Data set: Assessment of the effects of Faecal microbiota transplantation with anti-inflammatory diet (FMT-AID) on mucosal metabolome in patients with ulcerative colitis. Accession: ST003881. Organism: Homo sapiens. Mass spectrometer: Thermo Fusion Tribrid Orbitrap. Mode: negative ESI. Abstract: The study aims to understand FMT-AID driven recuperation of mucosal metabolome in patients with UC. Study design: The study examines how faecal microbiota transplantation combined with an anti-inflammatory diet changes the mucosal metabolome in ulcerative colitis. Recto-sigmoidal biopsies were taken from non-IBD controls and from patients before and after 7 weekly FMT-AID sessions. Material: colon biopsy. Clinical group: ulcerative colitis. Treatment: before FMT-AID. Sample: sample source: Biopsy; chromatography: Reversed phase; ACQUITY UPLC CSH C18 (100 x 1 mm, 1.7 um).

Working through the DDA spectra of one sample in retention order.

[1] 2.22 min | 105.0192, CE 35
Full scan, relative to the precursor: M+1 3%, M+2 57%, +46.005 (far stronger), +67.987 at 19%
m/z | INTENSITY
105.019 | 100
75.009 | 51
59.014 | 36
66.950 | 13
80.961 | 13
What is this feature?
Ion formula C3H5O4-; adduct and structure open.
Fragment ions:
  59.014: C2H3O2- loss of CH2O2
  75.009: C2H3O3- loss of CH2O
  105.019: precursor

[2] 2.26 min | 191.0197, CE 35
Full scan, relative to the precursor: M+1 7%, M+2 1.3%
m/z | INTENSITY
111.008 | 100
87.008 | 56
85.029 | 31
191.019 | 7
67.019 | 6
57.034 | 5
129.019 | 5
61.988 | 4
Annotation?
Putatively Citric acid (C6H8O7, [M-H]-): C(C(=O)O)C(O)(CC(=O)O)C(=O)O Stereochemistry is not determined.
Fragment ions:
  57.034: C3H5O-
  67.019: C4H3O-
  85.029: C4H5O2-
  87.008: C3H3O3-
  111.008: C5H3O3- loss of CH4O4
  129.019: C5H5O4- loss of CH2O3
  191.019: precursor

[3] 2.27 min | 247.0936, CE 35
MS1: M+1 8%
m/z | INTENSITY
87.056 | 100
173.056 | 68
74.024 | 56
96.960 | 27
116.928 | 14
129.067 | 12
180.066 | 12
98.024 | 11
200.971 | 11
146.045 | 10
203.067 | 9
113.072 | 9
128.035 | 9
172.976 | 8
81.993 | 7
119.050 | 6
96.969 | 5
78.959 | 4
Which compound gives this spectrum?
Ion formula C9H15N2O6-; adduct and structure open.
Fragment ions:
  74.024: C2H4NO2-
  81.993: C3NO2-
  87.056: C3H7N2O-
  98.024: C4H4NO2-
  113.072: C5H9N2O-
  119.050: C8H7O-
  128.035: C5H6NO3-
  129.067: C5H9N2O2-
  146.045: C5H8NO4-
  173.056: C6H9N2O4- loss of C3H6O2
  203.067: C7H11N2O5- loss of C2H4O

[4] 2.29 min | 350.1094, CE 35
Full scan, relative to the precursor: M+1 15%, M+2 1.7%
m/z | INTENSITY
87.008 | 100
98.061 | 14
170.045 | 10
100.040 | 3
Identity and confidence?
Likely formula C13H21NO10 ([M-H]-, ion C13H20NO10-).
Chance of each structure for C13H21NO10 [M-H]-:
  N-Acetyl-9-O-acetylneuraminic acid, CC(=O)NC1C(O)CC(O)(C(=O)O)OC1C(O)C(O)COC(C)=O (47%)
  7-O-Acetyl-N-acetylneuraminic acid, CC(=O)NC1C(O)CC(O)(C(=O)O)OC1C(OC(C)=O)C(O)CO (10%)
  CC(=O)NC(C(O)CC(=O)C(=O)O)C(O)C(O)C(O)COC(C)=O (5%)
  CC(=O)NC1C(O)CC(O)(C(=O)O)OC1C(O)C(CO)OC(C)=O (4%)
  CC(=O)NC1C(OC(C)=O)CC(O)(C(=O)O)OC1C(O)C(O)CO (3%)
  none of these (31%)
Fragment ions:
  87.008: C3H3O3-
  98.061: C5H8NO-
  170.045: C7H8NO4-

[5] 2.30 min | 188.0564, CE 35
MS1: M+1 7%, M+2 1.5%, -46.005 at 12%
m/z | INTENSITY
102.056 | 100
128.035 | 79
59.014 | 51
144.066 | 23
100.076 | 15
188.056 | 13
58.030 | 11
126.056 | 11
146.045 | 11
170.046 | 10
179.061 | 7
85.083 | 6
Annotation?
C7H11NO5, seen as [M-H]-. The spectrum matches N-acetyl-dl-glutamic acid, CC(=O)NC(CCC(=O)O)C(=O)O (MSI level 2). Regioisomers cannot be ruled out by MS2.
Fragment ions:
  58.030: C2H4NO-
  59.014: C2H3O2- acetate or sugar cross-ring ion
  100.076: C5H10NO- loss of C2O4
  102.056: C4H8NO2- loss of C3H2O3
  126.056: C6H8NO2- loss of CH2O3
  128.035: C5H6NO3- (piece *CC(NC(C)=O)C(=O)O)
  144.066: C6H10NO3- loss of CO2
  146.045: C5H8NO4- loss of C2H2O
  170.046: C7H8NO4- loss of H2O
  188.056: precursor

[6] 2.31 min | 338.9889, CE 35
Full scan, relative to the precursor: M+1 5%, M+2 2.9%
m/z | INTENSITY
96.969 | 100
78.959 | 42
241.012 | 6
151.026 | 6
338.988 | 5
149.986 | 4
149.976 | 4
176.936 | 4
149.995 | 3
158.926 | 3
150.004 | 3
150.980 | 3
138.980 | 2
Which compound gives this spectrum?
Likely formula C6H14O12P2 ([M-H]-, ion C6H13O12P2-).
Chance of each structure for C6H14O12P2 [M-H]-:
  Fosfructose, O=P(O)(O)OCC1OC(O)(COP(=O)(O)O)C(O)C1O (30%)
  1,6-di-O-phosphono-fructose, O=C(COP(=O)(O)O)C(O)C(O)C(O)COP(=O)(O)O (14%)
  Fructose 2,6-bisphosphate, O=P(O)(O)OCC1OC(CO)(OP(=O)(O)O)C(O)C1O (13%)
  none of these (43%)
Fragment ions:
  78.959: O3P-
  96.969: H2O4P-
  241.012: C6H10O8P- loss of H3PO4
  338.988: precursor

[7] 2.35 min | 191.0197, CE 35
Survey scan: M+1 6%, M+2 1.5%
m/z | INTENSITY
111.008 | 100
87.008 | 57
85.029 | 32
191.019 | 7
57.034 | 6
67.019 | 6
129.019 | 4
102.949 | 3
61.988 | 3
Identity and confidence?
Level 2: Citric acid | C6H8O7 | [M-H]- | O=C(O)CC(O)(CC(=O)O)C(=O)O Isomers are not excluded.
Fragment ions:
  57.034: C3H5O-
  67.019: C4H3O-
  85.029: C4H5O2-
  87.008: C3H3O3-
  111.008: C5H3O3- loss of CH4O4
  129.019: C5H5O4- loss of CH2O3
  191.019: precursor

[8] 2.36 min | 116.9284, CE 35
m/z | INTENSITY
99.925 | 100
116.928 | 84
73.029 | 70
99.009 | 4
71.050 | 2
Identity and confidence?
Not annotated.

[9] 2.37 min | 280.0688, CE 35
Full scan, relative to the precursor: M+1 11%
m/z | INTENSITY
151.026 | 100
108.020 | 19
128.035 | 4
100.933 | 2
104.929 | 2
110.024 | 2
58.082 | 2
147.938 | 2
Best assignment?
Likely formula C10H11N5O5 ([M-H]-, ion C10H10N5O5-).
Fragment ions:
  108.020: C4H2N3O-
  128.035: C5H6NO3-
  151.026: C5H3N4O2-

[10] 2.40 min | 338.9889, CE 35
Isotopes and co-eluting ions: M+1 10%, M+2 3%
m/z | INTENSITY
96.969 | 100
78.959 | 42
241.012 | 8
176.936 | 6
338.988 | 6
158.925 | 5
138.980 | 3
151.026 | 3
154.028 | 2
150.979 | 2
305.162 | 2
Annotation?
Likely formula C6H14O12P2 ([M-H]-, ion C6H13O12P2-). Likely class: Organooxygen compounds.
Chance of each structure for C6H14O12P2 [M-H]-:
  Fosfructose, O=P(O)(O)OCC1OC(O)(COP(=O)(O)O)C(O)C1O (30%)
  1,6-di-O-phosphono-fructose, O=C(COP(=O)(O)O)C(O)C(O)C(O)COP(=O)(O)O (14%)
  Fructose 2,6-bisphosphate, O=P(O)(O)OCC1OC(CO)(OP(=O)(O)O)C(O)C1O (13%)
  none of these (43%)
Fragment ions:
  78.959: O3P-
  96.969: H2O4P-
  241.012: C6H10O8P- loss of H3PO4
  338.988: precursor

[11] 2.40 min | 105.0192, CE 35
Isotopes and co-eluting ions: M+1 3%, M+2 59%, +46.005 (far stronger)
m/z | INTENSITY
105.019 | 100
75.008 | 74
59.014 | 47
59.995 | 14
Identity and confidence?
Ion formula C3H5O4-; adduct and structure open.
Fragment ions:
  59.014: C2H3O2- loss of CH2O2
  75.008: C2H3O3- loss of CH2O
  105.019: precursor

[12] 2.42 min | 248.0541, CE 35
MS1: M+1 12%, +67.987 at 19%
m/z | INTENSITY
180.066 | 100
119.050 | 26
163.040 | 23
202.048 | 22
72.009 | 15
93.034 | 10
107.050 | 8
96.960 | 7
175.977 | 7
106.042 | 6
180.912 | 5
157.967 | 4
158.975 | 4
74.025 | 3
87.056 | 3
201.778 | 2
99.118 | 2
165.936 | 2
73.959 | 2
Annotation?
Ion formula C10H11NNaO5-; adduct and structure open. Another ion of the same compound would help confirm this.
Fragment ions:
  72.009: C2H2NO2-
  93.034: C6H5O-
  107.050: C7H7O-
  119.050: C8H7O-
  163.040: C9H7O3- loss of CH4NNaO2
  180.066: C9H10NO3- loss of CHNaO2
  202.048: C9H9NNaO3- loss of CH2O2

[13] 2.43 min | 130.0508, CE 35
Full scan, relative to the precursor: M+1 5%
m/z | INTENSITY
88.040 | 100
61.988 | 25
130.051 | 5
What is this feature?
Ion formula C5H8NO3-; adduct and structure open.
Fragment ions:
  88.040: C3H6NO2- loss of C2H2O
  130.051: precursor

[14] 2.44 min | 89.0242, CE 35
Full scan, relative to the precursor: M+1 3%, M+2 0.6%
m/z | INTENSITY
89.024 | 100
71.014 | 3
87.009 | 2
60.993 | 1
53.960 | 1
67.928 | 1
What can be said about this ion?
Likely formula C3H6O3 ([M-H]-, ion C3H5O3-).
Chance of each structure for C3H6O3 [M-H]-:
  Dihydroxyacetone, O=C(CO)CO (34%)
  Lactic acid, CC(O)C(=O)O (6%)
  none of these (60%)
Fragment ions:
  60.993: CHO3- loss of C2H4
  71.014: C3H3O2- loss of H2O
  89.024: precursor

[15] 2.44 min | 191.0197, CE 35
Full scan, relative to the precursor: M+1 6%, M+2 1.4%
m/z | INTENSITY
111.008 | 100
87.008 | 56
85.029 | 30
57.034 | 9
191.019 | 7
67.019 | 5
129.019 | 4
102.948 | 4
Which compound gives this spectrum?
Citric acid, C6H8O7, [M-H]-, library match (level 2). SMILES O=C(O)CC(O)(CC(=O)O)C(=O)O Stereochemistry is not determined.
Fragment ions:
  57.034: C3H5O-
  67.019: C4H3O-
  85.029: C4H5O2-
  87.008: C3H3O3-
  111.008: C5H3O3- loss of CH4O4
  129.019: C5H5O4- loss of CH2O3
  191.019: precursor

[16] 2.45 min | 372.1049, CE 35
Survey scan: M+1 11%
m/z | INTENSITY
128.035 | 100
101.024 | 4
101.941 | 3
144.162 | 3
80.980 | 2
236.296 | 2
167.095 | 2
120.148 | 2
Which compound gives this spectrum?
C14H18N3O9- fits the precursor and fragments; [M-H]- of C14H19N3O9. Structure not assigned.
Fragment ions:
  101.024: C4H5O3-
  128.035: C5H6NO3-

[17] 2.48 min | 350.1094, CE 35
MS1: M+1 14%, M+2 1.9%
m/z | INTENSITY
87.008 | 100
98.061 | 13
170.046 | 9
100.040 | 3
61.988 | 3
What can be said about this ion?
Likely formula C13H21NO10 ([M-H]-, ion C13H20NO10-). Likely class: Organooxygen compounds.
Chance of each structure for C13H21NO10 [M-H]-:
  N-Acetyl-9-O-acetylneuraminic acid, CC(=O)NC1C(O)CC(O)(C(=O)O)OC1C(O)C(O)COC(C)=O (47%)
  7-O-Acetyl-N-acetylneuraminic acid, CC(=O)NC1C(O)CC(O)(C(=O)O)OC1C(OC(C)=O)C(O)CO (10%)
  CC(=O)NC(C(O)CC(=O)C(=O)O)C(O)C(O)C(O)COC(C)=O (5%)
  CC(=O)NC1C(O)CC(O)(C(=O)O)OC1C(O)C(CO)OC(C)=O (4%)
  CC(=O)NC1C(OC(C)=O)CC(O)(C(=O)O)OC1C(O)C(O)CO (3%)
  none of these (31%)
Fragment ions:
  87.008: C3H3O3-
  98.061: C5H8NO-
  170.046: C7H8NO4-

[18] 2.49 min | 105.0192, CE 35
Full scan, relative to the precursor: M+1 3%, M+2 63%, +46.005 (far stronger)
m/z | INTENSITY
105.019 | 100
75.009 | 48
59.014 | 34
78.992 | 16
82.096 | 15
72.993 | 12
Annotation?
Ion formula C3H5O4-; adduct and structure open.
Fragment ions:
  59.014: C2H3O2- loss of CH2O2
  72.993: C2HO3- loss of CH4O
  75.009: C2H3O3- loss of CH2O
  105.019: precursor

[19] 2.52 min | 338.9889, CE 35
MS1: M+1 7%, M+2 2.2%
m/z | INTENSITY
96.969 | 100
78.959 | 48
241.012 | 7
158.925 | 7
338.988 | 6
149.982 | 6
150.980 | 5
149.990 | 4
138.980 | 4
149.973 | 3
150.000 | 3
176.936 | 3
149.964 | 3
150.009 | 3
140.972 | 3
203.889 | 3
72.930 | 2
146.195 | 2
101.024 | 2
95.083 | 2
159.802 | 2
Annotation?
Likely formula C6H14O12P2 ([M-H]-, ion C6H13O12P2-).
Chance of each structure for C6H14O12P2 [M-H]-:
  Fosfructose, O=P(O)(O)OCC1OC(O)(COP(=O)(O)O)C(O)C1O (30%)
  1,6-di-O-phosphono-fructose, O=C(COP(=O)(O)O)C(O)C(O)C(O)COP(=O)(O)O (14%)
  Fructose 2,6-bisphosphate, O=P(O)(O)OCC1OC(CO)(OP(=O)(O)O)C(O)C1O (13%)
  none of these (43%)
Fragment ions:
  78.959: O3P-
  96.969: H2O4P-
  138.980: C2H4O5P-
  150.980: C3H4O5P-
  241.012: C6H10O8P- loss of H3PO4
  338.988: precursor

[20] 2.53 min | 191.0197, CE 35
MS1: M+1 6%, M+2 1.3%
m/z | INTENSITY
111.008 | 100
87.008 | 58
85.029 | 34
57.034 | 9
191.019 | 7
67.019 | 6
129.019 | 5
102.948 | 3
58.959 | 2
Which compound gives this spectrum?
Level 2: Citric acid | C6H8O7 | [M-H]- | O=C(O)CC(O)(CC(=O)O)C(=O)O.
Fragment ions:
  57.034: C3H5O-
  67.019: C4H3O-
  85.029: C4H5O2-
  87.008: C3H3O3-
  111.008: C5H3O3- loss of CH4O4
  129.019: C5H5O4- loss of CH2O3
  191.019: precursor
